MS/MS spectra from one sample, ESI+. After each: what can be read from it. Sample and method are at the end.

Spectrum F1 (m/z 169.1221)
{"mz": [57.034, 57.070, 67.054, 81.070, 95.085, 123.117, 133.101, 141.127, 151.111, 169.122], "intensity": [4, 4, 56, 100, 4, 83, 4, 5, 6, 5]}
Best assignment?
Ion formula C10H17O2+; adduct and structure open. Retention 9.5 min.
Peak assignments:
  m/z 57.034 C3H5O+ (C7H12O lost)
  m/z 57.070 C4H9+ (C6H8O2 lost)
  m/z 67.054 C5H7+ (C5H10O2 lost)
  m/z 81.070 C6H9+ (C4H8O2 lost)
  m/z 123.117 C9H15+ (CH2O2 lost)
  m/z 133.101 C10H13+ (2 H2O lost)
  m/z 141.127 C9H17O+ (CO lost)
  m/z 151.111 C10H15O+ (H2O lost)
  m/z 169.122 C10H17O2+ (precursor)

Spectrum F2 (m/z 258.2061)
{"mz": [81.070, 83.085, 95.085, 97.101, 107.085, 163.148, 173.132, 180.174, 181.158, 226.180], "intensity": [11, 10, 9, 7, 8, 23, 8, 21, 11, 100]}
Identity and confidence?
Ion formula C14H28NO3+; adduct and structure open. Likely class: Fatty Acyls. Retention 9.4 min.
Peak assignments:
  m/z 81.070 C6H9+ (C8H19NO3 lost)
  m/z 83.085 C6H11+ (C8H17NO3 lost)
  m/z 95.085 C7H11+ (C7H17NO3 lost)
  m/z 97.101 C7H13+ (C7H15NO3 lost)
  m/z 107.085 C8H11+ (C6H17NO3 lost)
  m/z 163.148 C12H19+ (C2H9NO3 lost)
  m/z 173.132 C13H17+ (CH11NO3 lost)
  m/z 180.174 C12H22N+ (C2H6O3 lost)
  m/z 181.158 C12H21O+ (C2H7NO2 lost)
  m/z 226.180 C13H24NO2+ (CH4O lost)

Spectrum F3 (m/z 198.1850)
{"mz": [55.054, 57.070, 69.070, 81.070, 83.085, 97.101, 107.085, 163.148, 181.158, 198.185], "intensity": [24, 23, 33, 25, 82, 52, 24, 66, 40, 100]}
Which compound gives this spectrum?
Ion formula C12H24NO+; adduct and structure open. Retention 9.4 min.
Peak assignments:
  m/z 55.054 C4H7+ (C8H17NO lost)
  m/z 57.070 C4H9+ (C8H15NO lost)
  m/z 69.070 C5H9+ (C7H15NO lost)
  m/z 81.070 C6H9+ (C6H15NO lost)
  m/z 83.085 C6H11+ (C6H13NO lost)
  m/z 97.101 C7H13+ (C5H11NO lost)
  m/z 107.085 C8H11+ (C4H13NO lost)
  m/z 163.148 C12H19+ (H2O + NH3 lost)
  m/z 181.158 C12H21O+ (NH3 lost)
  m/z 198.185 C12H24NO+ (precursor)

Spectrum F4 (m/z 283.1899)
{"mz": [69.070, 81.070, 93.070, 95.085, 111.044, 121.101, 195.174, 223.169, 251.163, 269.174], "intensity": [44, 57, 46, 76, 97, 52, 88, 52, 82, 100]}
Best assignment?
C16H27O4+; most likely C16H26O4 as [M+H]+. No structure assigned. Retention 9.6 min.
Peak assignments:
  m/z 69.070 C5H9+
  m/z 81.070 C6H9+
  m/z 93.070 C7H9+ (C9H18O4 lost)
  m/z 95.085 C7H11+ (C9H16O4 lost)
  m/z 111.044 C6H7O2+ (C10H20O2 lost)
  m/z 121.101 C9H13+ (C7H14O4 lost)
  m/z 195.174 C13H23O+ (C3H4O3 lost)
  m/z 223.169 C14H23O2+ (C2H4O2 lost)
  m/z 251.163 C15H23O3+ (CH4O lost)
  m/z 269.174 C15H25O4+ (CH2 lost)

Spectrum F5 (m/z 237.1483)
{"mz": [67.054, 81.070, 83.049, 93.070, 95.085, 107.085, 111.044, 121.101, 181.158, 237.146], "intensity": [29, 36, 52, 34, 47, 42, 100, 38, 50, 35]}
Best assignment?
Ion formula C14H21O3+; adduct and structure open. Retention 9.4 min.
Peak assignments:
  m/z 67.054 C5H7+ (C9H14O3 lost)
  m/z 81.070 C6H9+ (C8H12O3 lost)
  m/z 83.049 C5H7O+ (C9H14O2 lost)
  m/z 93.070 C7H9+ (C7H12O3 lost)
  m/z 95.085 C7H11+ (C7H10O3 lost)
  m/z 107.085 C8H11+ (C6H10O3 lost)
  m/z 111.044 C6H7O2+ (C8H14O lost)
  m/z 121.101 C9H13+ (C5H8O3 lost)
  m/z 181.158 C12H21O+ (C2O2 lost)
  m/z 237.146 C14H21O3+ (precursor)

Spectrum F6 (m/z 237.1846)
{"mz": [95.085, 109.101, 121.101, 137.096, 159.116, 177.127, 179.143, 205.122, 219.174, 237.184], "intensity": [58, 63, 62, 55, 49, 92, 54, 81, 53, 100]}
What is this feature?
Ion formula C15H25O2+; adduct and structure open. Retention 9.6 min.
Peak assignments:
  m/z 95.085 C7H11+ (C8H14O2 lost)
  m/z 109.101 C8H13+ (C7H12O2 lost)
  m/z 121.101 C9H13+ (C6H12O2 lost)
  m/z 137.096 C9H13O+ (C6H12O lost)
  m/z 159.116 C12H15+ (C3H10O2 lost)
  m/z 177.127 C12H17O+ (C3H8O lost)
  m/z 179.143 C12H19O+ (C3H6O lost)
  m/z 219.174 C15H23O+ (H2O lost)
  m/z 237.184 C15H25O2+ (precursor)

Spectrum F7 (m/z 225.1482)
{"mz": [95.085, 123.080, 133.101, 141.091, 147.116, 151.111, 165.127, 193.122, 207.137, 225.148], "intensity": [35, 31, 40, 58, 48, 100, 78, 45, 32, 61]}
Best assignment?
C13H21O3+; most likely C13H20O3 as [M+H]+. No structure assigned. Retention 9.5 min.
Peak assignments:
  m/z 95.085 C7H11+ (C6H10O3 lost)
  m/z 123.080 C8H11O+ (C5H10O2 lost)
  m/z 133.101 C10H13+ (C3H8O3 lost)
  m/z 141.091 C8H13O2+ (C5H8O lost)
  m/z 147.116 C11H15+ (C2H6O3 lost)
  m/z 151.111 C10H15O+ (C3H6O2 lost)
  m/z 165.127 C11H17O+ (C2H4O2 lost)
  m/z 193.122 C12H17O2+ (CH4O lost)
  m/z 207.137 C13H19O2+ (H2O lost)
  m/z 225.148 C13H21O3+ (precursor)

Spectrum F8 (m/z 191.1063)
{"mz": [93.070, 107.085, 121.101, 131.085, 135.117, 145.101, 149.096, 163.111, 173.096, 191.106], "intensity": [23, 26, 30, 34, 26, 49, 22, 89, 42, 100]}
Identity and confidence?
Ion formula C12H15O2+; adduct and structure open. Retention 9.5 min.
Peak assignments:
  m/z 93.070 C7H9+ (C5H6O2 lost)
  m/z 107.085 C8H11+ (C4H4O2 lost)
  m/z 121.101 C9H13+ (C3H2O2 lost)
  m/z 131.085 C10H11+ (C2H4O2 lost)
  m/z 135.117 C10H15+ (C2O2 lost)
  m/z 145.101 C11H13+ (CH2O2 lost)
  m/z 149.096 C10H13O+ (C2H2O lost)
  m/z 163.111 C11H15O+ (CO lost)
  m/z 173.096 C12H13O+ (H2O lost)
  m/z 191.106 C12H15O2+ (precursor)

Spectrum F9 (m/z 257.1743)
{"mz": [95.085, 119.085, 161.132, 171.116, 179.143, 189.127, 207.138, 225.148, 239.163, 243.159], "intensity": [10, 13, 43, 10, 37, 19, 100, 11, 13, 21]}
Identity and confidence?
Ion formula C14H25O4+; adduct and structure open. Retention 9.6 min.
Peak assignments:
  m/z 95.085 C7H11+ (C7H14O4 lost)
  m/z 119.085 C9H11+ (C5H14O4 lost)
  m/z 161.132 C12H17+ (C2H8O4 lost)
  m/z 171.116 C13H15+ (CH10O4 lost)
  m/z 179.143 C12H19O+ (C2H6O3 lost)
  m/z 189.127 C13H17O+ (CH8O3 lost)
  m/z 207.138 C13H19O2+ (CH6O2 lost)
  m/z 225.148 C13H21O3+ (CH4O lost)
  m/z 239.163 C14H23O3+ (H2O lost)
  m/z 243.159 C13H23O4+ (CH2 lost)

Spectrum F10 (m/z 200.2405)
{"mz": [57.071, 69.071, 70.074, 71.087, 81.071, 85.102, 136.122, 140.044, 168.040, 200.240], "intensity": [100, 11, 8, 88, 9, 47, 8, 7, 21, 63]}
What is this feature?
Unknown. Retention 9.3 min.

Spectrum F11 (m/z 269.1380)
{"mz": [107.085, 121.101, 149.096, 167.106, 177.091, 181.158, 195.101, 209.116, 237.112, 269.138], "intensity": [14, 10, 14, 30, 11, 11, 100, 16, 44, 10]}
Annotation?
C14H21O5+; most likely C14H20O5 as [M+H]+. No structure assigned. Retention 9.4 min.
Peak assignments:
  m/z 107.085 C8H11+ (C6H10O5 lost)
  m/z 121.101 C9H13+ (C5H8O5 lost)
  m/z 149.096 C10H13O+ (C4H8O4 lost)
  m/z 167.106 C10H15O2+ (C4H6O3 lost)
  m/z 177.091 C11H13O2+ (C3H8O3 lost)
  m/z 181.158 C12H21O+ (C2O4 lost)
  m/z 195.101 C11H15O3+ (C3H6O2 lost)
  m/z 209.116 C12H17O3+ (C2H4O2 lost)
  m/z 237.112 C13H17O4+ (CH4O lost)
  m/z 269.138 C14H21O5+ (precursor)

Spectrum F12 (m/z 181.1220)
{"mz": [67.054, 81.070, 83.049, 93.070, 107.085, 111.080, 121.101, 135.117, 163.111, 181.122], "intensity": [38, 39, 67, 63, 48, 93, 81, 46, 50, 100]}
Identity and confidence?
Ion formula C11H17O2+; adduct and structure open. Retention 9.5 min.
Peak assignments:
  m/z 67.054 C5H7+ (C6H10O2 lost)
  m/z 81.070 C6H9+ (C5H8O2 lost)
  m/z 83.049 C5H7O+ (C6H10O lost)
  m/z 93.070 C7H9+ (C4H8O2 lost)
  m/z 107.085 C8H11+ (C3H6O2 lost)
  m/z 111.080 C7H11O+ (C4H6O lost)
  m/z 121.101 C9H13+ (C2H4O2 lost)
  m/z 135.117 C10H15+ (CH2O2 lost)
  m/z 163.111 C11H15O+ (H2O lost)
  m/z 181.122 C11H17O2+ (precursor)

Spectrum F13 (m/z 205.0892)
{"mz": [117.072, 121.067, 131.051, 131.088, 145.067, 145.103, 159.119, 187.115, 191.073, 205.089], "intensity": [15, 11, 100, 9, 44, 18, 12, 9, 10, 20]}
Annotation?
No annotation. Retention 9.1 min.

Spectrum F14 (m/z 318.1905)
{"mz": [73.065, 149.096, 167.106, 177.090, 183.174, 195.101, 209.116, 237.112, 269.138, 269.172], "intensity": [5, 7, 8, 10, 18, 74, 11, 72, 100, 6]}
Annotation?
C15H28NO6+; most likely C15H24O6 as [M+NH4]+. No structure assigned. Retention 9.4 min.
Peak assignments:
  m/z 73.065 C4H9O+
  m/z 149.096 C10H13O+ (C5H15NO5 lost)
  m/z 167.106 C10H15O2+ (C5H13NO4 lost)
  m/z 183.174 C12H23O+ (C3H5NO5 lost)
  m/z 209.116 C12H17O3+ (C3H11NO3 lost)
  m/z 237.112 C13H17O4+ (C2H11NO2 lost)
  m/z 269.138 C14H21O5+ (CH7NO lost)

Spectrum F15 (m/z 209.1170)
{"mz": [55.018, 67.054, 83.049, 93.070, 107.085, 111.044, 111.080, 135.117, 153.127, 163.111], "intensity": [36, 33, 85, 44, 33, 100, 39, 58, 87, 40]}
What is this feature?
Ion formula C12H17O3+; adduct and structure open. Retention 9.5 min.
Peak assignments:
  m/z 55.018 C3H3O+ (C9H14O2 lost)
  m/z 67.054 C5H7+ (C7H10O3 lost)
  m/z 83.049 C5H7O+ (C7H10O2 lost)
  m/z 93.070 C7H9+ (C5H8O3 lost)
  m/z 107.085 C8H11+ (C4H6O3 lost)
  m/z 111.044 C6H7O2+ (C6H10O lost)
  m/z 111.080 C7H11O+ (C5H6O2 lost)
  m/z 135.117 C10H15+ (C2H2O3 lost)
  m/z 153.127 C10H17O+ (C2O2 lost)
  m/z 163.111 C11H15O+ (CH2O2 lost)

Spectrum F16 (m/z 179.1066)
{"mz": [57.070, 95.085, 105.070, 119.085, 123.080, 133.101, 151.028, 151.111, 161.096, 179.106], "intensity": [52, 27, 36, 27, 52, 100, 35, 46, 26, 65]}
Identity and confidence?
Ion formula C11H15O2+; adduct and structure open. Retention 9.4 min.
Peak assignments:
  m/z 57.070 C4H9+ (C7H6O2 lost)
  m/z 95.085 C7H11+ (C4H4O2 lost)
  m/z 105.070 C8H9+ (C3H6O2 lost)
  m/z 119.085 C9H11+ (C2H4O2 lost)
  m/z 123.080 C8H11O+ (C3H4O lost)
  m/z 133.101 C10H13+ (CH2O2 lost)
  m/z 151.111 C10H15O+ (CO lost)
  m/z 161.096 C11H13O+ (H2O lost)
  m/z 179.106 C11H15O2+ (precursor)

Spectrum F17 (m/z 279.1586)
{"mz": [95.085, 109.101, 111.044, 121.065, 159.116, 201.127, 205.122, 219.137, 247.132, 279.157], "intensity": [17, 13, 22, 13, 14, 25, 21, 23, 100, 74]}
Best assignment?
Ion formula C16H23O4+; adduct and structure open. Retention 9.5 min.
Peak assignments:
  m/z 95.085 C7H11+ (C9H12O4 lost)
  m/z 109.101 C8H13+ (C8H10O4 lost)
  m/z 111.044 C6H7O2+ (C10H16O2 lost)
  m/z 121.065 C8H9O+ (C8H14O3 lost)
  m/z 159.116 C12H15+ (C4H8O4 lost)
  m/z 201.127 C14H17O+ (C2H6O3 lost)
  m/z 205.122 C13H17O2+ (C3H6O2 lost)
  m/z 219.137 C14H19O2+ (C2H4O2 lost)
  m/z 247.132 C15H19O3+ (CH4O lost)
  m/z 279.157 C16H23O4+ (precursor)

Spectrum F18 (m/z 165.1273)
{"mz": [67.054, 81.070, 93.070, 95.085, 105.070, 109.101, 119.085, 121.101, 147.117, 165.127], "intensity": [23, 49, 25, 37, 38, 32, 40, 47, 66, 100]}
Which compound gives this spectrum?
Ion formula C11H17O+; adduct and structure open. Retention 9.3 min.
Peak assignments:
  m/z 67.054 C5H7+ (C6H10O lost)
  m/z 81.070 C6H9+ (C5H8O lost)
  m/z 93.070 C7H9+ (C4H8O lost)
  m/z 95.085 C7H11+ (C4H6O lost)
  m/z 105.070 C8H9+ (C3H8O lost)
  m/z 109.101 C8H13+ (C3H4O lost)
  m/z 119.085 C9H11+ (C2H6O lost)
  m/z 121.101 C9H13+ (C2H4O lost)
  m/z 147.117 C11H15+ (H2O lost)
  m/z 165.127 C11H17O+ (precursor)

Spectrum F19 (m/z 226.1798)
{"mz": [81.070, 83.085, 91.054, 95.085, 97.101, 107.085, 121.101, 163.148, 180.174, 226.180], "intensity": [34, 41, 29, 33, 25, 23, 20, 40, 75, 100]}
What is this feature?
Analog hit: FA 13:1;O2 | [M+H-H2O]+ | delta -0.9840 | +HN -O. 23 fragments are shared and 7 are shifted. Ion formula C13H24NO2+. Likely change: O replaced by NH (such as acid to amide). The formula is firmer than the structure. Retention 9.4 min.
Peak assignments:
  m/z 81.070 C6H9+ (C7H15NO2 lost)
  m/z 83.085 C6H11+ (C7H13NO2 lost)
  m/z 95.085 C7H11+ (C6H13NO2 lost)
  m/z 97.101 C7H13+ (C6H11NO2 lost)
  m/z 107.085 C8H11+ (C5H13NO2 lost)
  m/z 121.101 C9H13+ (C4H11NO2 lost)
  m/z 163.148 C12H19+ (CH5NO2 lost)
  m/z 180.174 C12H22N+ (CH2O2 lost)
  m/z 226.180 C13H24NO2+ (precursor)

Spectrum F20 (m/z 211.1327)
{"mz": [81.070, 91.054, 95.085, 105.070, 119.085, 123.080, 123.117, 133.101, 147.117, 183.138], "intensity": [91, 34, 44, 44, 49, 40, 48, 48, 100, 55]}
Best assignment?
Ion formula C12H19O3+; adduct and structure open. Retention 9.4 min.
Peak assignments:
  m/z 81.070 C6H9+ (C6H10O3 lost)
  m/z 91.054 C7H7+ (C5H12O3 lost)
  m/z 95.085 C7H11+ (C5H8O3 lost)
  m/z 105.070 C8H9+ (C4H10O3 lost)
  m/z 119.085 C9H11+ (C3H8O3 lost)
  m/z 123.080 C8H11O+ (C4H8O2 lost)
  m/z 123.117 C9H15+ (C3H4O3 lost)
  m/z 133.101 C10H13+ (C2H6O3 lost)
  m/z 147.117 C11H15+ (CH2O2 + H2O lost)
  m/z 183.138 C11H19O2+ (CO lost)

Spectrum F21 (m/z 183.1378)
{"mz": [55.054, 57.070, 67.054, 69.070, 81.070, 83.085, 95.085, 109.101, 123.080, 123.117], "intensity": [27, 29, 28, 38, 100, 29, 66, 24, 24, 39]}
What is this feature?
Ion formula C11H19O2+; adduct and structure open. Possibly an in-source product of F20. Retention 9.4 min.
Peak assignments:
  m/z 55.054 C4H7+ (C7H12O2 lost)
  m/z 57.070 C4H9+ (C7H10O2 lost)
  m/z 67.054 C5H7+ (C6H12O2 lost)
  m/z 69.070 C5H9+ (C6H10O2 lost)
  m/z 81.070 C6H9+ (C5H10O2 lost)
  m/z 83.085 C6H11+ (C5H8O2 lost)
  m/z 95.085 C7H11+ (C4H8O2 lost)
  m/z 109.101 C8H13+ (C3H6O2 lost)
  m/z 123.080 C8H11O+ (C3H8O lost)
  m/z 123.117 C9H15+ (C2H4O2 lost)

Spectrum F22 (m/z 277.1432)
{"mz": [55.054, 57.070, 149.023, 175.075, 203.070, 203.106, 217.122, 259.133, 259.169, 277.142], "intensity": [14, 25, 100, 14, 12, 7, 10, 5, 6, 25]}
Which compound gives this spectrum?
Ion formula C16H21O4+; adduct and structure open. Retention 9.5 min.
Peak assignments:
  m/z 55.054 C4H7+
  m/z 57.070 C4H9+
  m/z 149.023 C8H5O3+ (C8H16O lost)
  m/z 175.075 C11H11O2+ (C5H10O2 lost)
  m/z 203.070 C12H11O3+ (C4H10O lost)
  m/z 203.106 C13H15O2+ (C3H6O2 lost)
  m/z 217.122 C14H17O2+ (C2H4O2 lost)
  m/z 259.133 C16H19O3+ (H2O lost)
  m/z 277.142 C16H21O4+ (precursor)

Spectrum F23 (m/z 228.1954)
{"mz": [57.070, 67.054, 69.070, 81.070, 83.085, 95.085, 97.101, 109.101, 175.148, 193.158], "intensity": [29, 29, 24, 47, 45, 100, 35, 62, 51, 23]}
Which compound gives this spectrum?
Ion formula C13H26NO2+; adduct and structure open. Retention 9.6 min.
Peak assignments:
  m/z 57.070 C4H9+ (C9H17NO2 lost)
  m/z 67.054 C5H7+ (C8H19NO2 lost)
  m/z 69.070 C5H9+ (C8H17NO2 lost)
  m/z 81.070 C6H9+ (C7H17NO2 lost)
  m/z 83.085 C6H11+ (C7H15NO2 lost)
  m/z 95.085 C7H11+ (C6H15NO2 lost)
  m/z 97.101 C7H13+ (C6H13NO2 lost)
  m/z 109.101 C8H13+ (C5H13NO2 lost)
  m/z 175.148 C13H19+ (2 H2O + NH3 lost)
  m/z 193.158 C13H21O+ (H2O + NH3 lost)

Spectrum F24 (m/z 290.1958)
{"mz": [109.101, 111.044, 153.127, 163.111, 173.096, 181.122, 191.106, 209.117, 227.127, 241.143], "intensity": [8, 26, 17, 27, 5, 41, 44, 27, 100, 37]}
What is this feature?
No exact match. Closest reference: 4-Oxododecanedioic acid, O=C(O)CCCCCCCC(=O)CCC(=O)O ([M+NH4]+ 262.1649), shifted by +28.0313 (+C2H4). 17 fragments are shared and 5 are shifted. That gives C14H24O5 ([M+NH4]+). The link is tentative. Retention 9.5 min.
Peak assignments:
  m/z 109.101 C8H13+ (C6H15NO5 lost)
  m/z 111.044 C6H7O2+ (C8H21NO3 lost)
  m/z 153.127 C10H17O+ (C4H11NO4 lost)
  m/z 163.111 C11H15O+ (C3H13NO4 lost)
  m/z 173.096 C12H13O+ (C2H15NO4 lost)
  m/z 181.122 C11H17O2+ (C3H11NO3 lost)
  m/z 191.106 C12H15O2+ (C2H13NO3 lost)
  m/z 209.117 C12H17O3+ (C2H11NO2 lost)
  m/z 227.127 C12H19O4+ (C2H9NO lost)

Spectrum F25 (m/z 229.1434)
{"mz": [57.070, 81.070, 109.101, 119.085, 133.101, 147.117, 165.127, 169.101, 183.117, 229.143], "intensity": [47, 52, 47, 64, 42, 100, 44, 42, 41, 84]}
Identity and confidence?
C12H21O4+; most likely C12H20O4 as [M+H]+. No structure assigned. Retention 9.3 min.
Peak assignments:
  m/z 57.070 C4H9+ (C8H12O4 lost)
  m/z 81.070 C6H9+ (C6H12O4 lost)
  m/z 109.101 C8H13+ (C4H8O4 lost)
  m/z 119.085 C9H11+ (C3H10O4 lost)
  m/z 133.101 C10H13+ (C2H8O4 lost)
  m/z 147.117 C11H15+ (CH6O4 lost)
  m/z 165.127 C11H17O+ (CH2O2 + H2O lost)
  m/z 229.143 C12H21O4+ (precursor)

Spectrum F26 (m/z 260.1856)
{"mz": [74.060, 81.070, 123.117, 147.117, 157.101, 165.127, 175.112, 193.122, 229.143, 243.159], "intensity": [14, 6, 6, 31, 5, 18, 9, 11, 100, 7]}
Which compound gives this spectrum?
C13H26NO4+; most likely C13H22O4 as [M+NH4]+. No structure assigned. Retention 9.3 min.
Peak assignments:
  m/z 81.070 C6H9+ (C7H17NO4 lost)
  m/z 123.117 C9H15+ (C4H11NO4 lost)
  m/z 147.117 C11H15+ (C2H11NO4 lost)
  m/z 157.101 C12H13+ (CH13NO4 lost)
  m/z 165.127 C11H17O+ (C2H9NO3 lost)
  m/z 175.112 C12H15O+ (CH11NO3 lost)
  m/z 193.122 C12H17O2+ (CH9NO2 lost)
  m/z 229.143 C12H21O4+ (CH5N lost)
  m/z 243.159 C13H23O4+ (NH3 lost)

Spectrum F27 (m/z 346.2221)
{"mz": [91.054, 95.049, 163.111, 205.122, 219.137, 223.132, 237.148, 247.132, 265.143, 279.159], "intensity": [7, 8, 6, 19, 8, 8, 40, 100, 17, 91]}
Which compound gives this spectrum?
C17H32NO6+; most likely C17H28O6 as [M+NH4]+. No structure assigned. Retention 9.5 min.
Peak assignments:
  m/z 91.054 C7H7+
  m/z 95.049 C6H7O+
  m/z 163.111 C11H15O+ (C6H17NO5 lost)
  m/z 219.137 C14H19O2+ (C3H13NO4 lost)
  m/z 237.148 C14H21O3+ (C3H11NO3 lost)
  m/z 247.132 C15H19O3+ (C2H13NO3 lost)
  m/z 265.143 C15H21O4+ (C2H11NO2 lost)
  m/z 279.159 C16H23O4+ (CH9NO2 lost)

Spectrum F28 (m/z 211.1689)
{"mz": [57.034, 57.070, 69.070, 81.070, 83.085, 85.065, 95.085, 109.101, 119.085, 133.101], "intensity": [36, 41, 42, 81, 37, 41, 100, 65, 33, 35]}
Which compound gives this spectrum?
Ion formula C13H23O2+; adduct and structure open. Retention 9.6 min.
Peak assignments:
  m/z 57.034 C3H5O+ (C10H18O lost)
  m/z 57.070 C4H9+ (C9H14O2 lost)
  m/z 69.070 C5H9+ (C8H14O2 lost)
  m/z 81.070 C6H9+ (C7H14O2 lost)
  m/z 83.085 C6H11+ (C7H12O2 lost)
  m/z 85.065 C5H9O+ (C8H14O lost)
  m/z 95.085 C7H11+ (C6H12O2 lost)
  m/z 109.101 C8H13+ (C5H10O2 lost)
  m/z 133.101 C10H13+ (C3H10O2 lost)

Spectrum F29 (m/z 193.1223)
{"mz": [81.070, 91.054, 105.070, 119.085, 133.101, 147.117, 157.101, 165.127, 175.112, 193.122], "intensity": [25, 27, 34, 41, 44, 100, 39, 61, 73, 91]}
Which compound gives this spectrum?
Ion formula C12H17O2+; adduct and structure open. Retention 9.3 min.
Peak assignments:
  m/z 81.070 C6H9+ (C6H8O2 lost)
  m/z 91.054 C7H7+ (C5H10O2 lost)
  m/z 105.070 C8H9+ (C4H8O2 lost)
  m/z 119.085 C9H11+ (C3H6O2 lost)
  m/z 133.101 C10H13+ (C2H4O2 lost)
  m/z 147.117 C11H15+ (CH2O2 lost)
  m/z 157.101 C12H13+ (2 H2O lost)
  m/z 165.127 C11H17O+ (CO lost)
  m/z 175.112 C12H15O+ (H2O lost)
  m/z 193.122 C12H17O2+ (precursor)

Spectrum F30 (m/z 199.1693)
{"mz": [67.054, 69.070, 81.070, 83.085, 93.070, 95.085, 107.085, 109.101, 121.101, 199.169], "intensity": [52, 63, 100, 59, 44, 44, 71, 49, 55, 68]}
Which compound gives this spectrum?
Ion formula C12H23O2+; adduct and structure open. Retention 9.4 min.
Peak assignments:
  m/z 67.054 C5H7+ (C7H16O2 lost)
  m/z 69.070 C5H9+ (C7H14O2 lost)
  m/z 81.070 C6H9+ (C6H14O2 lost)
  m/z 83.085 C6H11+ (C6H12O2 lost)
  m/z 93.070 C7H9+ (C5H14O2 lost)
  m/z 95.085 C7H11+ (C5H12O2 lost)
  m/z 107.085 C8H11+ (C4H12O2 lost)
  m/z 109.101 C8H13+ (C4H10O2 lost)
  m/z 121.101 C9H13+ (C3H10O2 lost)
  m/z 199.169 C12H23O2+ (precursor)

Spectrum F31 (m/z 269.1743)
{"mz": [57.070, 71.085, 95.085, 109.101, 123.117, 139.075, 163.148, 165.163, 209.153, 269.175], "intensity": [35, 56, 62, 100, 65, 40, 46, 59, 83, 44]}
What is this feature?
Ion formula C15H25O4+; adduct and structure open. Retention 9.6 min.
Peak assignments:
  m/z 57.070 C4H9+
  m/z 71.085 C5H11+ (C10H14O4 lost)
  m/z 95.085 C7H11+ (C8H14O4 lost)
  m/z 109.101 C8H13+ (C7H12O4 lost)
  m/z 123.117 C9H15+ (C6H10O4 lost)
  m/z 139.075 C8H11O2+ (C7H14O2 lost)
  m/z 163.148 C12H19+ (C3H6O4 lost)
  m/z 165.163 C12H21+ (C3H4O4 lost)
  m/z 209.153 C13H21O2+ (C2H4O2 lost)
  m/z 269.175 C15H25O4+ (precursor)

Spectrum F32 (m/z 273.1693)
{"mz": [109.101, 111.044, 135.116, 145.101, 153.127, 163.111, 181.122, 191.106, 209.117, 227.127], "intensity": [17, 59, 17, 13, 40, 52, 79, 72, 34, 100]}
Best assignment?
C14H25O5+; most likely C14H24O5 as [M+H]+. No structure assigned. Retention 9.5 min.
Peak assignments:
  m/z 109.101 C8H13+ (C6H12O5 lost)
  m/z 111.044 C6H7O2+ (C8H18O3 lost)
  m/z 135.116 C10H15+ (C4H10O5 lost)
  m/z 145.101 C11H13+ (C3H12O5 lost)
  m/z 153.127 C10H17O+ (C4H8O4 lost)
  m/z 163.111 C11H15O+ (C3H10O4 lost)
  m/z 181.122 C11H17O2+ (C3H8O3 lost)
  m/z 191.106 C12H15O2+ (C2H10O3 lost)
  m/z 209.117 C12H17O3+ (C2H8O2 lost)
  m/z 227.127 C12H19O4+ (C2H6O lost)

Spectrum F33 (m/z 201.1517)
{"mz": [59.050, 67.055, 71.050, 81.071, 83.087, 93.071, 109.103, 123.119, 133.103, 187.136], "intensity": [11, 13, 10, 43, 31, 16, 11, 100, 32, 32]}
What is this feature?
Unassigned. Retention 9.0 min.

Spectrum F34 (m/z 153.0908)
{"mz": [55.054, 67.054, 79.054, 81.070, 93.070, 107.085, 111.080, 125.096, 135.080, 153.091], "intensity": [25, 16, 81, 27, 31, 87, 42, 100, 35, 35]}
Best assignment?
Ion formula C9H13O2+; adduct and structure open. Possibly formed in the source. Retention 9.6 min.
Peak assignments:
  m/z 55.054 C4H7+ (C5H6O2 lost)
  m/z 67.054 C5H7+ (C4H6O2 lost)
  m/z 79.054 C6H7+ (C3H6O2 lost)
  m/z 81.070 C6H9+ (C3H4O2 lost)
  m/z 93.070 C7H9+ (C2H4O2 lost)
  m/z 107.085 C8H11+ (CH2O2 lost)
  m/z 111.080 C7H11O+ (C2H2O lost)
  m/z 125.096 C8H13O+ (CO lost)
  m/z 135.080 C9H11O+ (H2O lost)
  m/z 153.091 C9H13O2+ (precursor)

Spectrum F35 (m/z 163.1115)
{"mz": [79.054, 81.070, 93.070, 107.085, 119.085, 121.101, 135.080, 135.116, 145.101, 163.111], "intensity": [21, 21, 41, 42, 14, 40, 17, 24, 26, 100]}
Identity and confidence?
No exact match. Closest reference: 3-(2-methylpropyl)-3a,4,5,6-tetrahydro-2-benzofuran-1(3h)-one, CC(C)CC1OC(=O)C2=CCCCC21 ([M+H-H2O]+ 177.1274), shifted by -14.0157 (-CH2). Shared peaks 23, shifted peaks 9. That gives C11H15O+. Treat the relationship as a lead only. May be an in-source fragment of F32. Retention 9.5 min.
Peak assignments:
  m/z 79.054 C6H7+ (C5H8O lost)
  m/z 81.070 C6H9+ (C5H6O lost)
  m/z 93.070 C7H9+ (C4H6O lost)
  m/z 107.085 C8H11+ (C3H4O lost)
  m/z 119.085 C9H11+ (C2H4O lost)
  m/z 121.101 C9H13+ (C2H2O lost)
  m/z 135.080 C9H11O+ (C2H4 lost)
  m/z 135.116 C10H15+ (CO lost)
  m/z 145.101 C11H13+ (H2O lost)
  m/z 163.111 C11H15O+ (precursor)

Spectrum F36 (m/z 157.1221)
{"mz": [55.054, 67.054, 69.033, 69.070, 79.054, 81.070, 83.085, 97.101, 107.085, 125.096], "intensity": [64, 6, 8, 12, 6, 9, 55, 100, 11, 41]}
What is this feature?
Ion formula C9H17O2+; adduct and structure open. Retention 9.6 min.
Peak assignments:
  m/z 55.054 C4H7+ (C5H10O2 lost)
  m/z 67.054 C5H7+ (C4H10O2 lost)
  m/z 69.033 C4H5O+ (C5H12O lost)
  m/z 69.070 C5H9+ (C4H8O2 lost)
  m/z 79.054 C6H7+ (C3H10O2 lost)
  m/z 81.070 C6H9+ (C3H8O2 lost)
  m/z 83.085 C6H11+ (C3H6O2 lost)
  m/z 97.101 C7H13+ (C2H4O2 lost)
  m/z 107.085 C8H11+ (CH6O2 lost)
  m/z 125.096 C8H13O+ (CH4O lost)

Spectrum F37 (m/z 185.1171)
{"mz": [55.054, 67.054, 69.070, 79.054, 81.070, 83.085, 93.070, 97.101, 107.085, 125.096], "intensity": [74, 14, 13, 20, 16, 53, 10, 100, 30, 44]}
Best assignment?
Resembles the [M+H-H2O]+ spectrum of Azelaic acid (O=C(O)CCCCCCCC(=O)O, m/z 171.1016); the precursor differs by +CH2. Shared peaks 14, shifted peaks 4. Ion formula C10H17O3+. Reads as one more CH2 (methylated form or homolog). Retention 9.6 min.
Peak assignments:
  m/z 55.054 C4H7+ (C6H10O3 lost)
  m/z 67.054 C5H7+ (C5H10O3 lost)
  m/z 69.070 C5H9+ (C5H8O3 lost)
  m/z 79.054 C6H7+ (C4H10O3 lost)
  m/z 81.070 C6H9+ (C4H8O3 lost)
  m/z 83.085 C6H11+ (C4H6O3 lost)
  m/z 93.070 C7H9+ (C3H8O3 lost)
  m/z 97.101 C7H13+ (C3H4O3 lost)
  m/z 107.085 C8H11+ (C2H6O3 lost)
  m/z 125.096 C8H13O+ (C2H4O2 lost)

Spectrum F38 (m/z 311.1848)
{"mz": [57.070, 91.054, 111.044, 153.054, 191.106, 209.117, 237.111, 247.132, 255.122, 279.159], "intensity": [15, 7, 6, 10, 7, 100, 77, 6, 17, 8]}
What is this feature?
Ion formula C17H27O5+; adduct and structure open. Retention 9.5 min.
Peak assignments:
  m/z 57.070 C4H9+
  m/z 91.054 C7H7+
  m/z 111.044 C6H7O2+
  m/z 153.054 C8H9O3+ (C9H18O2 lost)
  m/z 191.106 C12H15O2+ (C5H12O3 lost)
  m/z 209.117 C12H17O3+ (C5H10O2 lost)
  m/z 237.111 C13H17O4+ (C4H10O lost)
  m/z 247.132 C15H19O3+ (C2H8O2 lost)
  m/z 255.122 C13H19O5+ (C4H8 lost)
  m/z 279.159 C16H23O4+ (CH4O lost)

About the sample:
Source given for the study: environmental samples
Material: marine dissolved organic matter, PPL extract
Method: laboratory 16
Extract: PPL solid-phase extraction
Title: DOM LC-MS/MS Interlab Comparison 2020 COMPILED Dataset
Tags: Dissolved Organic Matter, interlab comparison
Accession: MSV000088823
